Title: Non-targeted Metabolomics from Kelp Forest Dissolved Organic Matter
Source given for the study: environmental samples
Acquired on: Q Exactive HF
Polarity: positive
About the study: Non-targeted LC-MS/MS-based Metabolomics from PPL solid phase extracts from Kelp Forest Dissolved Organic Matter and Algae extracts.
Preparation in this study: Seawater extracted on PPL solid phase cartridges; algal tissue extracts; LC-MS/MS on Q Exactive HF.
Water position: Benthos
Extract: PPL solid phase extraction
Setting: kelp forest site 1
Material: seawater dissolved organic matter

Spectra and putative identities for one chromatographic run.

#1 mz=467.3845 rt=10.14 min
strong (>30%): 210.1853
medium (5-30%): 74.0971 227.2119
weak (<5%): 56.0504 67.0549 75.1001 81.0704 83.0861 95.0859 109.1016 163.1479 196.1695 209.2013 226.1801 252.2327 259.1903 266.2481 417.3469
Ion formula C27H51N2O4+; adduct and structure open. (p = 0.98).
Fragment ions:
  74.0971 = C4H12N+
  95.0859 = C7H11+
  210.1853 = C13H24NO+
  227.2119 = C13H27N2O+
  252.2327 = C16H30NO+

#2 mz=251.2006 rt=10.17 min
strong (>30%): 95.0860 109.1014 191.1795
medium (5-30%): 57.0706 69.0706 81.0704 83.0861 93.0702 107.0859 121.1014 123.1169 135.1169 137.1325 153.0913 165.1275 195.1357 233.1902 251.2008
Level 2: Sclareolide | C16H26O2 | [M+H]+ | CC1(C)CCCC2(C)C1CCC1(C)OC(=O)CC12. (Naphthofurans).
Fragment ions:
  57.0706 = C4H9+
  69.0706 = C5H9+
  81.0704 = C6H9+
  83.0861 = C6H11+
  93.0702 = C7H9+
  95.0860 = C7H11+
  107.0859 = C8H11+
  109.1014 = C8H13+
  121.1014 = C9H13+
  123.1169 = C9H15+
  135.1169 = C10H15+
  137.1325 = C10H17+
  153.0913 = C9H13O2+ (loss of C7H14)
  191.1795 = C14H23+ (loss of C2H4O2)
  233.1902 = C16H25O+ (loss of H2O)
  251.2008 = C16H27O2+ (precursor)

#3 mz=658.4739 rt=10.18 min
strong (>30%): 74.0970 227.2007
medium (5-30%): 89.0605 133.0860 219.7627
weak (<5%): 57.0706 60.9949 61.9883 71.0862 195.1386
Ion formula C32H68NO12+; adduct and structure open. Class: Fatty Acyls. (p = 0.99).
Fragment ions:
  57.0706 = C4H9+
  71.0862 = C5H11+
  89.0605 = C4H9O2+
  133.0860 = C6H13O3+
  195.1386 = C12H19O2+
  227.2007 = C14H27O2+

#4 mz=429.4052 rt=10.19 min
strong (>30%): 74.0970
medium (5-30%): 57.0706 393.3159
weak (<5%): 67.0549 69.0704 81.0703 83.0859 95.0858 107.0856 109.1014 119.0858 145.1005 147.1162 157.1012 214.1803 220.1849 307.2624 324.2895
Ion formula C25H53N2O3+; adduct and structure open. (p = 0.95).
Fragment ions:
  57.0706 = C4H9+
  74.0970 = C4H12N+
  214.1803 = C12H24NO2+

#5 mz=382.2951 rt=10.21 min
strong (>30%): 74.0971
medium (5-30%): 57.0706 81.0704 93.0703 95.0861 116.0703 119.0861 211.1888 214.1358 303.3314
Ion formula C22H40NO4+; adduct and structure open. (p = 0.99).
Fragment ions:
  57.0706 = C4H9+
  74.0971 = C4H12N+
  81.0704 = C6H9+
  93.0703 = C7H9+
  95.0861 = C7H11+
  116.0703 = C5H10NO2+
  119.0861 = C9H11+

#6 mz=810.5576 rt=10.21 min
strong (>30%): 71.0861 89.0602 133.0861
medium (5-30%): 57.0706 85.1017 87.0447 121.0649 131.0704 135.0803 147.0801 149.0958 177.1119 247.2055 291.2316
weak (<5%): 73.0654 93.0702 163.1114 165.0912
Likely formula C41H76O14 ([M+NH4]+, ion C41H80NO14+). Class: Phenol ethers. (p = 0.93).
Ranked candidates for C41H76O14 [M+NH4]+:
  CCCCCCCCCc1ccc(OCCOCCOCCOCCOCCOCCOCCOCCOCCOCCOCCOCCOCCO)cc1 0.46
  CCCCCCC(C)(C)c1ccc(OCCOCCOCCOCCOCCOCCOCCOCCOCCOCCOCCOCCOCCO)cc1 0.07
  CCC(C)CCC(CC)c1ccc(OCCOCCOCCOCCOCCOCCOCCOCCOCCOCCOCCOCCOCCO)cc1 0.05
  CCCCCC(C)(CC)c1ccc(OCCOCCOCCOCCOCCOCCOCCOCCOCCOCCOCCOCCOCCO)cc1 0.04
  not listed 0.38
Fragment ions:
  57.0706 = C4H9+
  71.0861 = C5H11+
  85.1017 = C6H13+
  87.0447 = C4H7O2+
  89.0602 = C4H9O2+
  121.0649 = C8H9O+
  131.0704 = C6H11O3+
  133.0861 = C6H13O3+
  135.0803 = C9H11O+
  147.0801 = C10H11O+
  149.0958 = C10H13O+
  163.1114 = C11H15O+
  165.0912 = C10H13O2+
  177.1119 = C8H17O4+
  247.2055 = C17H27O+

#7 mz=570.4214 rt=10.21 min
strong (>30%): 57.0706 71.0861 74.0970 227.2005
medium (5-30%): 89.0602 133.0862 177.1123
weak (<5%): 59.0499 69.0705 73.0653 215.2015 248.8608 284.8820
Ion formula C28H60NO10+; adduct and structure open. Class: Fatty Acyls. (p = 1.00).
Fragment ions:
  57.0706 = C4H9+
  59.0499 = C3H7O+
  71.0861 = C5H11+
  89.0602 = C4H9O2+
  133.0862 = C6H13O3+
  177.1123 = C8H17O4+
  227.2005 = C14H27O2+

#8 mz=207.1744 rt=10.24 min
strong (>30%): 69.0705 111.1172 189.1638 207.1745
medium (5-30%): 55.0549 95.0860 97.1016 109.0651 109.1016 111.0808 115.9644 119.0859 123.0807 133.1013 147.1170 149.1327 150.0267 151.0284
Ion formula C14H23O+; adduct and structure open. (p = 1.00).
Fragment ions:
  55.0549 = C4H7+
  69.0705 = C5H9+
  95.0860 = C7H11+
  97.1016 = C7H13+
  109.0651 = C7H9O+ (loss of C7H14)
  109.1016 = C8H13+ (loss of C6H10O)
  111.0808 = C7H11O+ (loss of C7H12)
  111.1172 = C8H15+ (loss of C6H8O)
  119.0859 = C9H11+ (loss of C5H12O)
  123.0807 = C8H11O+ (loss of C6H12)
  133.1013 = C10H13+ (loss of C4H10O)
  147.1170 = C11H15+ (loss of C3H8O)
  149.1327 = C11H17+ (loss of C3H6O)
  189.1638 = C14H21+ (loss of H2O)
  207.1745 = C14H23O+ (precursor)

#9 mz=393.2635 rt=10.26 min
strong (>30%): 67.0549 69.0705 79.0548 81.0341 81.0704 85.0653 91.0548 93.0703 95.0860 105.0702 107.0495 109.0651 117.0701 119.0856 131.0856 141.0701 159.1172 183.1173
Ion formula C23H37O5+; adduct and structure open. (p = 1.00).
Fragment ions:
  67.0549 = C5H7+
  69.0705 = C5H9+
  79.0548 = C6H7+
  81.0341 = C5H5O+
  81.0704 = C6H9+
  85.0653 = C5H9O+
  91.0548 = C7H7+
  93.0703 = C7H9+
  95.0860 = C7H11+
  105.0702 = C8H9+
  107.0495 = C7H7O+
  109.0651 = C7H9O+
  117.0701 = C9H9+
  119.0856 = C9H11+
  131.0856 = C10H11+
  141.0701 = C11H9+
  159.1172 = C12H15+
  183.1173 = C14H15+

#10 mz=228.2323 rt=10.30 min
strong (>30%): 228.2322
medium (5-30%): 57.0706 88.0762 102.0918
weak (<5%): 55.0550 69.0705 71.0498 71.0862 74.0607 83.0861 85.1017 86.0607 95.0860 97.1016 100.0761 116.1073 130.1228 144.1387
[M+H]+ of C14H29NO: Tetradecanamide, CCCCCCCCCCCCCC(N)=O, or an isomer much like it. Class: Fatty Acyls. (p = 0.93).
Ranked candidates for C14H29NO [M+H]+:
  Tetradecanamide, CCCCCCCCCCCCCC(N)=O 0.93
  not listed 0.07
Fragment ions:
  55.0550 = C4H7+
  57.0706 = C4H9+
  69.0705 = C5H9+
  71.0862 = C5H11+
  74.0607 = C3H8NO+
  83.0861 = C6H11+
  85.1017 = C6H13+
  88.0762 = C4H10NO+
  100.0761 = C5H10NO+
  102.0918 = C5H12NO+
  116.1073 = C6H14NO+
  130.1228 = C7H16NO+ (loss of C7H14)
  228.2322 = C14H30NO+ (precursor)

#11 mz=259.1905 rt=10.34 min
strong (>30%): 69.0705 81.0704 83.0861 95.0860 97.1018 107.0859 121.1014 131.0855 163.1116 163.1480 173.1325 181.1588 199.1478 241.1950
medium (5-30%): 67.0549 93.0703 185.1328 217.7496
Ion formula C14H27O4+; adduct and structure open. (p = 1.00).
Fragment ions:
  67.0549 = C5H7+
  69.0705 = C5H9+
  81.0704 = C6H9+
  83.0861 = C6H11+
  93.0703 = C7H9+
  95.0860 = C7H11+
  97.1018 = C7H13+
  107.0859 = C8H11+
  121.1014 = C9H13+
  131.0855 = C10H11+
  163.1116 = C11H15O+ (loss of C3H12O3)
  163.1480 = C12H19+ (loss of C2H8O4)
  173.1325 = C13H17+ (loss of CH10O4)
  181.1588 = C12H21O+ (loss of C2H6O3)

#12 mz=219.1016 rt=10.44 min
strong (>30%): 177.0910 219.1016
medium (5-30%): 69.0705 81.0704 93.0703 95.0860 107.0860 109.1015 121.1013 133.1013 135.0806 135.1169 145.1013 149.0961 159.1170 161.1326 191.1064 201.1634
Ion formula C13H15O3+; adduct and structure open. (p = 1.00).
Fragment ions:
  69.0705 = C5H9+
  81.0704 = C6H9+
  93.0703 = C7H9+
  95.0860 = C7H11+
  107.0860 = C8H11+
  121.1013 = C9H13+ (loss of C4H2O3)
  133.1013 = C10H13+ (loss of C3H2O3)
  135.0806 = C9H11O+ (loss of C4H4O2)
  135.1169 = C10H15+ (loss of C3O3)
  145.1013 = C11H13+ (loss of C2H2O3)
  149.0961 = C10H13O+ (loss of C3H2O2)
  177.0910 = C11H13O2+ (loss of C2H2O)
  191.1064 = C12H15O2+ (loss of CO)
  219.1016 = C13H15O3+ (precursor)

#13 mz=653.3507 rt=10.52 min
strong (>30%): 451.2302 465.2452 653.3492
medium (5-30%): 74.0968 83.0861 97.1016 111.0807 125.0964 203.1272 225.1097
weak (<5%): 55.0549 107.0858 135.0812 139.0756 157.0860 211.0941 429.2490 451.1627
Likely formula C32H54O12 ([M+Na]+, ion C32H54NaO12+). (p = 0.94).
Fragment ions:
  55.0549 = C4H7+
  83.0861 = C6H11+
  97.1016 = C7H13+
  107.0858 = C8H11+
  111.0807 = C7H11O+
  125.0964 = C8H13O+
  135.0812 = C9H11O+
  139.0756 = C8H11O2+
  157.0860 = C8H13O3+
  211.0941 = C9H16NaO4+
  225.1097 = C10H18NaO4+
  429.2490 = C22H37O8+
  451.2302 = C22H36NaO8+
  653.3492 = C32H54NaO12+ (precursor)

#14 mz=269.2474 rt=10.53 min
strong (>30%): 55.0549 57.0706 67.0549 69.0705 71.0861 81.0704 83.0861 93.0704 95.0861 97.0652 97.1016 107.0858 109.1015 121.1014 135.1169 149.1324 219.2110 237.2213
Ion formula C17H33O2+; adduct and structure open. Class: Fatty Acyls. (p = 1.00).
Ranked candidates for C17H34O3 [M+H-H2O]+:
  methyl 7-hydroxyhexadecanoate, CCCCCCCCCC(O)CCCCCC(=O)OC 0.07
  methyl 10-hydroxyhexadecanoate, CCCCCCC(O)CCCCCCCCC(=O)OC 0.07
  methyl 8-hydroxyhexadecanoate, CCCCCCCCC(O)CCCCCCC(=O)OC 0.06
  methyl 6-hydroxyhexadecanoate, CCCCCCCCCCC(O)CCCCC(=O)OC 0.05
  methyl 9-hydroxyhexadecanoate, CCCCCCCC(O)CCCCCCCC(=O)OC 0.03
  not listed 0.72
Fragment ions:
  55.0549 = C4H7+
  57.0706 = C4H9+
  67.0549 = C5H7+
  69.0705 = C5H9+
  71.0861 = C5H11+
  81.0704 = C6H9+
  83.0861 = C6H11+
  93.0704 = C7H9+
  95.0861 = C7H11+
  97.0652 = C6H9O+
  97.1016 = C7H13+
  107.0858 = C8H11+
  109.1015 = C8H13+
  121.1014 = C9H13+
  135.1169 = C10H15+
  219.2110 = C16H27+ (loss of CH6O2)
  237.2213 = C16H29O+ (loss of CH4O)

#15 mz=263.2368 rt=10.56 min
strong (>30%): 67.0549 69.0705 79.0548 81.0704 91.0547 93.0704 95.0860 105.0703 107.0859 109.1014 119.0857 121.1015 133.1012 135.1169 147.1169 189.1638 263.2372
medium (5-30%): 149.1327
Ion formula C18H31O+; adduct and structure open. Class: Fatty Acyls. (p = 1.00).
Fragment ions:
  67.0549 = C5H7+
  69.0705 = C5H9+
  79.0548 = C6H7+
  81.0704 = C6H9+
  91.0547 = C7H7+
  93.0704 = C7H9+
  95.0860 = C7H11+
  105.0703 = C8H9+
  107.0859 = C8H11+
  109.1014 = C8H13+
  119.0857 = C9H11+
  121.1015 = C9H13+
  133.1012 = C10H13+
  135.1169 = C10H15+
  147.1169 = C11H15+
  149.1327 = C11H17+
  189.1638 = C14H21+ (loss of C4H10O)
  263.2372 = C18H31O+ (precursor)

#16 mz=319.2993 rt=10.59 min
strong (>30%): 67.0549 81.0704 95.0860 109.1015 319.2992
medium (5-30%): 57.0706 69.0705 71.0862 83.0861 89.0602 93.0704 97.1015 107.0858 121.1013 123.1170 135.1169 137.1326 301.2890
Ion formula C22H39O+; adduct and structure open. Class: Fatty Acyls. (p = 1.00).
Fragment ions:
  57.0706 = C4H9+
  67.0549 = C5H7+
  69.0705 = C5H9+
  71.0862 = C5H11+
  81.0704 = C6H9+
  83.0861 = C6H11+
  93.0704 = C7H9+
  95.0860 = C7H11+
  97.1015 = C7H13+
  107.0858 = C8H11+
  109.1015 = C8H13+
  121.1013 = C9H13+
  123.1170 = C9H15+
  135.1169 = C10H15+
  137.1326 = C10H17+
  301.2890 = C22H37+ (loss of H2O)
  319.2992 = C22H39O+ (precursor)

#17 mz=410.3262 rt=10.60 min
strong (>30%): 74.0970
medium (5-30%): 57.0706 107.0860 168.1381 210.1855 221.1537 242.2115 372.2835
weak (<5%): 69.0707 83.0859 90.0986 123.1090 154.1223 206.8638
Ion formula C24H44NO4+; adduct and structure open. (p = 0.99).
Fragment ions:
  57.0706 = C4H9+
  69.0707 = C5H9+
  74.0970 = C4H12N+
  83.0859 = C6H11+
  107.0860 = C8H11+
  154.1223 = C9H16NO+
  168.1381 = C10H18NO+
  210.1855 = C13H24NO+
  221.1537 = C14H21O2+
  242.2115 = C14H28NO2+

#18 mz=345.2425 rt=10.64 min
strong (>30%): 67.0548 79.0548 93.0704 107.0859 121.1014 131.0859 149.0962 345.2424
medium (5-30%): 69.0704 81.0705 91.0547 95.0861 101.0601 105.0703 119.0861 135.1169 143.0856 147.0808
Ion formula C22H33O3+; adduct and structure open. (p = 1.00).
Fragment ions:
  67.0548 = C5H7+
  69.0704 = C5H9+
  79.0548 = C6H7+
  81.0705 = C6H9+
  91.0547 = C7H7+
  93.0704 = C7H9+
  95.0861 = C7H11+
  101.0601 = C5H9O2+
  105.0703 = C8H9+
  107.0859 = C8H11+
  119.0861 = C9H11+
  121.1014 = C9H13+
  131.0859 = C10H11+
  135.1169 = C10H15+
  143.0856 = C11H11+
  147.0808 = C10H11O+
  149.0962 = C10H13O+
  345.2424 = C22H33O3+ (precursor)

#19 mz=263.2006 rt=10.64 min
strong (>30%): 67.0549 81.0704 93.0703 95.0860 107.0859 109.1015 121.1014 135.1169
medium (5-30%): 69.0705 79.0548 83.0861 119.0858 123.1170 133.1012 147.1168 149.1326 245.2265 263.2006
Ion formula C17H27O2+; adduct and structure open. Class: Fatty Acyls. (p = 1.00).
Fragment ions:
  67.0549 = C5H7+
  69.0705 = C5H9+
  79.0548 = C6H7+
  81.0704 = C6H9+
  83.0861 = C6H11+
  93.0703 = C7H9+
  95.0860 = C7H11+
  107.0859 = C8H11+
  109.1015 = C8H13+
  119.0858 = C9H11+
  121.1014 = C9H13+
  123.1170 = C9H15+
  133.1012 = C10H13+
  135.1169 = C10H15+
  147.1168 = C11H15+
  149.1326 = C11H17+
  263.2006 = C17H27O2+ (precursor)

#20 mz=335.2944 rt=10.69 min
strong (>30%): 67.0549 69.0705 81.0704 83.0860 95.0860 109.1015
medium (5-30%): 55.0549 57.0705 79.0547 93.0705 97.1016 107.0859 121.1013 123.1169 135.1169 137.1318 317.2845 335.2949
Ion formula C22H39O2+; adduct and structure open. Class: Fatty Acyls. (p = 1.00).
Fragment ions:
  55.0549 = C4H7+
  57.0705 = C4H9+
  67.0549 = C5H7+
  69.0705 = C5H9+
  79.0547 = C6H7+
  81.0704 = C6H9+
  83.0860 = C6H11+
  93.0705 = C7H9+
  95.0860 = C7H11+
  97.1016 = C7H13+
  107.0859 = C8H11+
  109.1015 = C8H13+
  121.1013 = C9H13+
  123.1169 = C9H15+
  135.1169 = C10H15+
  317.2845 = C22H37O+ (loss of H2O)
  335.2949 = C22H39O2+ (precursor)

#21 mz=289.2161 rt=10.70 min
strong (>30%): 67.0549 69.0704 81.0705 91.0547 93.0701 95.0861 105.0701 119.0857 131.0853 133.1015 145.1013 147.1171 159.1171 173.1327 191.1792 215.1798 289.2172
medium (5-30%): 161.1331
Ion formula C19H29O2+; adduct and structure open. (p = 1.00).
Fragment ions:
  67.0549 = C5H7+
  69.0704 = C5H9+
  81.0705 = C6H9+
  91.0547 = C7H7+
  93.0701 = C7H9+
  95.0861 = C7H11+
  105.0701 = C8H9+
  119.0857 = C9H11+
  131.0853 = C10H11+
  133.1015 = C10H13+
  145.1013 = C11H13+
  147.1171 = C11H15+
  159.1171 = C12H15+
  161.1331 = C12H17+
  173.1327 = C13H17+
  191.1792 = C14H23+ (loss of C5H6O2)
  215.1798 = C16H23+ (loss of C3H6O2)
  289.2172 = C19H29O2+ (precursor)

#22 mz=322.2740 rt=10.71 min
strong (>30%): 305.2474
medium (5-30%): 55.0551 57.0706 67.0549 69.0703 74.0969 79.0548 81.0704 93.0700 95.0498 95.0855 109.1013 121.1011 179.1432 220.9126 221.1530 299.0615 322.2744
Ion formula C20H36NO2+; adduct and structure open. (p = 1.00).
Fragment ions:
  55.0551 = C4H7+
  57.0706 = C4H9+
  67.0549 = C5H7+
  69.0703 = C5H9+
  74.0969 = C4H12N+
  79.0548 = C6H7+
  81.0704 = C6H9+
  93.0700 = C7H9+
  95.0498 = C6H7O+
  95.0855 = C7H11+
  109.1013 = C8H13+
  121.1011 = C9H13+
  179.1432 = C12H19O+
  305.2474 = C20H33O2+ (loss of NH3)
  322.2744 = C20H36NO2+ (precursor)

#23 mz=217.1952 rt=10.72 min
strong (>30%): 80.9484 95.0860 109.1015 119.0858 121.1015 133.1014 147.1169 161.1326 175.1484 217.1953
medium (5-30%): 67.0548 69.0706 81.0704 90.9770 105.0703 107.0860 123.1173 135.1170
Ion formula C16H25+; adduct and structure open. (p = 1.00).
Fragment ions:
  67.0548 = C5H7+
  69.0706 = C5H9+
  81.0704 = C6H9+
  95.0860 = C7H11+
  105.0703 = C8H9+
  107.0860 = C8H11+
  109.1015 = C8H13+
  119.0858 = C9H11+ (loss of C7H14)
  121.1015 = C9H13+ (loss of C7H12)
  123.1173 = C9H15+ (loss of C7H10)
  133.1014 = C10H13+ (loss of C6H12)
  135.1170 = C10H15+ (loss of C6H10)
  147.1169 = C11H15+ (loss of C5H10)
  161.1326 = C12H17+ (loss of C4H8)
  175.1484 = C13H19+ (loss of C3H6)
  217.1953 = C16H25+ (precursor)

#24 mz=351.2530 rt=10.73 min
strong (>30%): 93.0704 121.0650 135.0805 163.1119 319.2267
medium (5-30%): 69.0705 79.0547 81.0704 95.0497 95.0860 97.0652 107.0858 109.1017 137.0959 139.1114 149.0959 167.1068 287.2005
Likely formula C21H34O4 ([M+H]+, ion C21H35O4+). (p = 0.92).
Fragment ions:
  69.0705 = C5H9+
  79.0547 = C6H7+
  81.0704 = C6H9+
  93.0704 = C7H9+
  95.0497 = C6H7O+
  95.0860 = C7H11+
  97.0652 = C6H9O+
  107.0858 = C8H11+
  109.1017 = C8H13+
  121.0650 = C8H9O+
  135.0805 = C9H11O+
  137.0959 = C9H13O+
  139.1114 = C9H15O+
  149.0959 = C10H13O+
  163.1119 = C11H15O+
  167.1068 = C10H15O2+
  287.2005 = C19H27O2+ (loss of C2H8O2)
  319.2267 = C20H31O3+ (loss of CH4O)

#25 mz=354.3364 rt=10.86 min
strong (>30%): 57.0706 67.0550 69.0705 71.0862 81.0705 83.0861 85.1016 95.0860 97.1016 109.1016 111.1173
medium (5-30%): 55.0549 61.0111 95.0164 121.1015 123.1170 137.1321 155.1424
Ion formula C22H44NO2+; adduct and structure open. (p = 1.00).
Fragment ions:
  55.0549 = C4H7+
  57.0706 = C4H9+
  67.0550 = C5H7+
  69.0705 = C5H9+
  71.0862 = C5H11+
  81.0705 = C6H9+
  83.0861 = C6H11+
  85.1016 = C6H13+
  95.0860 = C7H11+
  97.1016 = C7H13+
  109.1016 = C8H13+
  111.1173 = C8H15+
  121.1015 = C9H13+
  123.1170 = C9H15+
  137.1321 = C10H17+

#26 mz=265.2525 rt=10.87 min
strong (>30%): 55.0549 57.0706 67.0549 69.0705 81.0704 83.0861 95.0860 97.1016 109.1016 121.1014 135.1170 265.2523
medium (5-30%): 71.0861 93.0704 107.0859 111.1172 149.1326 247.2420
Ion formula C18H33O+; adduct and structure open. Class: Fatty Acyls. (p = 1.00).
Fragment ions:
  55.0549 = C4H7+
  57.0706 = C4H9+
  67.0549 = C5H7+
  69.0705 = C5H9+
  71.0861 = C5H11+
  81.0704 = C6H9+
  83.0861 = C6H11+
  93.0704 = C7H9+
  95.0860 = C7H11+
  97.1016 = C7H13+
  107.0859 = C8H11+
  109.1016 = C8H13+
  111.1172 = C8H15+
  121.1014 = C9H13+
  135.1170 = C10H15+
  149.1326 = C11H17+
  247.2420 = C18H31+ (loss of H2O)
  265.2523 = C18H33O+ (precursor)

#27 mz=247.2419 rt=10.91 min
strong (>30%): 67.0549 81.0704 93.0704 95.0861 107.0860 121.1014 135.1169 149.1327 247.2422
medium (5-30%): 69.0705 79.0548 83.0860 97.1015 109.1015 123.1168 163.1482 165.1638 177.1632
Ion formula C18H31+; adduct and structure open. (p = 1.00) Co-elutes with 26, which gives this ion as a fragment: possibly formed in the source.
Fragment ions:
  67.0549 = C5H7+
  69.0705 = C5H9+
  79.0548 = C6H7+
  81.0704 = C6H9+
  83.0860 = C6H11+
  93.0704 = C7H9+
  95.0861 = C7H11+
  97.1015 = C7H13+
  107.0860 = C8H11+
  109.1015 = C8H13+
  121.1014 = C9H13+
  123.1168 = C9H15+
  135.1169 = C10H15+
  149.1327 = C11H17+ (loss of C7H14)
  163.1482 = C12H19+ (loss of C6H12)
  165.1638 = C12H21+ (loss of C6H10)
  247.2422 = C18H31+ (precursor)

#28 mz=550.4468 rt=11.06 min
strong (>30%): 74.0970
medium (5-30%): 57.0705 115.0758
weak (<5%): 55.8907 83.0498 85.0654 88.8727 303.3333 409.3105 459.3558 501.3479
Level 4: C33H60NO5+.
Fragment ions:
  57.0705 = C4H9+
  74.0970 = C4H12N+
  115.0758 = C6H11O2+

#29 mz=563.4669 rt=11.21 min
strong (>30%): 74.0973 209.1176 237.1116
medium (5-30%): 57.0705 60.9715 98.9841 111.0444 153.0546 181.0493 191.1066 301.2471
Ion formula C35H63O5+; adduct and structure open. (p = 0.98).
Fragment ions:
  57.0705 = C4H9+
  111.0444 = C6H7O2+
  153.0546 = C8H9O3+
  181.0493 = C9H9O4+
  191.1066 = C12H15O2+
  209.1176 = C12H17O3+
